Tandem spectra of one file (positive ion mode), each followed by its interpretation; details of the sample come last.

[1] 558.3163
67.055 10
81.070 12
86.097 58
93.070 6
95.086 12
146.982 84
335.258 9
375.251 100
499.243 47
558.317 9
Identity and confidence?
C26H50NNaO8P+; most likely C26H50NO8P as [M+Na]+. No structure assigned. Likely class: Glycerophospholipids. Elutes at 4.9 min.
Assigned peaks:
- 67.055 C5H7+
- 81.070 C6H9+
- 86.097 C5H12N+
- 93.070 C7H9+
- 95.086 C7H11+
- 146.982 C2H5NaO4P+
- 335.258 C21H35O3+
- 375.251 C21H36NaO4+
- 499.243 C23H41NaO8P+ (loss of C3H9N)
- 558.317 precursor

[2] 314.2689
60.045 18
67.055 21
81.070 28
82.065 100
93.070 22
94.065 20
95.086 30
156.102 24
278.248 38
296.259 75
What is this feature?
Level 3: related to SPB 17:1;O2, with +CO (+27.9949 Da). 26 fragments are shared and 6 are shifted. Formula C18H35NO3, [M+H]+. The scaffold is a hypothesis. Elutes at 5.0 min.
Assigned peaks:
- 60.045 C2H6NO+
- 67.055 C5H7+
- 81.070 C6H9+
- 82.065 C5H8N+
- 93.070 C7H9+
- 95.086 C7H11+
- 278.248 C18H32NO+ (loss of 2 H2O)
- 296.259 C18H34NO2+ (loss of H2O)

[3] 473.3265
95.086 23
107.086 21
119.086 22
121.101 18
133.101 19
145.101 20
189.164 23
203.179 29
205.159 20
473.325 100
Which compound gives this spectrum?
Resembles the [M+H-H2O]+ spectrum of Asiatic Acid (CC1CCC2(C(=O)O)CCC3(C)C(=CCC4C5(C)CC(O)C(O)C(C)(CO)C5CCC43C)C2C1C, m/z 471.3469); the precursor differs by +O -CH2. (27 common, 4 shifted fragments) Ion formula C29H45O5+. The formula is firmer than the structure. Elutes at 5.0 min.
Assigned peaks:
- 95.086 C7H11+
- 107.086 C8H11+
- 119.086 C9H11+
- 145.101 C11H13+
- 189.164 C14H21+
- 203.179 C15H23+
- 205.159 C14H21O+
- 473.325 precursor

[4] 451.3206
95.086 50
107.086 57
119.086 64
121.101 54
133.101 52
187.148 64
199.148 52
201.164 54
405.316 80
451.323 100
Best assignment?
Composition C30H43O3+; not identified further. Elutes at 5.0 min.
Assigned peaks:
- 95.086 C7H11+
- 107.086 C8H11+
- 119.086 C9H11+
- 187.148 C14H19+
- 199.148 C15H19+
- 201.164 C15H21+
- 405.316 C29H41O+ (loss of CH2O2)
- 451.323 precursor

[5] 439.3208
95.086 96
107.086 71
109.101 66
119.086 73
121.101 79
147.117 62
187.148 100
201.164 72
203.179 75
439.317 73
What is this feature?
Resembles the [M+H-H2O]+ spectrum of enoxolone (CC1(C(=O)O)CCC2(C)CCC3(C)C(=CC(=O)C4C5(C)CCC(O)C(C)(C)C5CCC43C)C2C1, m/z 453.3363); the precursor differs by -CH2. (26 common, 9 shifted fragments) That gives C29H43O3+. The formula is firmer than the structure. Elutes at 5.0 min.
Assigned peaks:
- 95.086 C7H11+
- 107.086 C8H11+
- 109.101 C8H13+
- 119.086 C9H11+
- 187.148 C14H19+
- 201.164 C15H21+
- 439.317 precursor

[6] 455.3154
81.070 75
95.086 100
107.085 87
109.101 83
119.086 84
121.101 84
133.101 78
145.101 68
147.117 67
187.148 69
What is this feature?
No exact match. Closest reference: enoxolone, CC1(C(=O)O)CCC2(C)CCC3(C)C(=CC(=O)C4C5(C)CCC(O)C(C)(C)C5CCC43C)C2C1 ([M+H-H2O]+ 453.3363), shifted by +1.9793 (+O -CH2). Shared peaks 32, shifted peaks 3. Ion formula C29H43O4+. The link is tentative. Elutes at 5.0 min.
Assigned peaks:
- 81.070 C6H9+
- 95.086 C7H11+
- 107.085 C8H11+
- 109.101 C8H13+
- 119.086 C9H11+
- 145.101 C11H13+
- 187.148 C14H19+

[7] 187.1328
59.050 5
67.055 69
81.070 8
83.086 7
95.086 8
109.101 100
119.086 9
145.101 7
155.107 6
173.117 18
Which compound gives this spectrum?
C10H19O3+; most likely C10H18O3 as [M+H]+. No structure assigned. Elutes at 5.1 min.
Assigned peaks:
- 59.050 C3H7O+
- 67.055 C5H7+
- 81.070 C6H9+
- 83.086 C6H11+
- 95.086 C7H11+ (loss of C3H8O3)
- 109.101 C8H13+ (loss of C2H6O3)
- 119.086 C9H11+ (loss of CH8O3)
- 155.107 C9H15O2+ (loss of CH4O)
- 173.117 C9H17O3+ (loss of CH2)
Ranked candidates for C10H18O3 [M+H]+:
- Methyl 9-oxononanoate, COC(=O)CCCCCCCC=O, p=0.18
- none of these, p=0.82

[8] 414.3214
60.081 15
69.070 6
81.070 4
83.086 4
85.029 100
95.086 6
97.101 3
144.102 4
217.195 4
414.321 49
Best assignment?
[M+H]+ of CAR 16:1;O, C23H43NO5 (rule-based lipid annotation). The places of the oxygens and of any double bond are not determined. Elutes at 5.1 min.
Assigned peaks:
- 60.081 C3H10N+
- 69.070 C5H9+
- 81.070 C6H9+
- 83.086 C6H11+
- 85.029 C4H5O2+
- 95.086 C7H11+
- 144.102 C7H14NO2+
- 414.321 precursor

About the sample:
Source given for the study: environmental samples
Mass spectrometer: Q Exactive
Study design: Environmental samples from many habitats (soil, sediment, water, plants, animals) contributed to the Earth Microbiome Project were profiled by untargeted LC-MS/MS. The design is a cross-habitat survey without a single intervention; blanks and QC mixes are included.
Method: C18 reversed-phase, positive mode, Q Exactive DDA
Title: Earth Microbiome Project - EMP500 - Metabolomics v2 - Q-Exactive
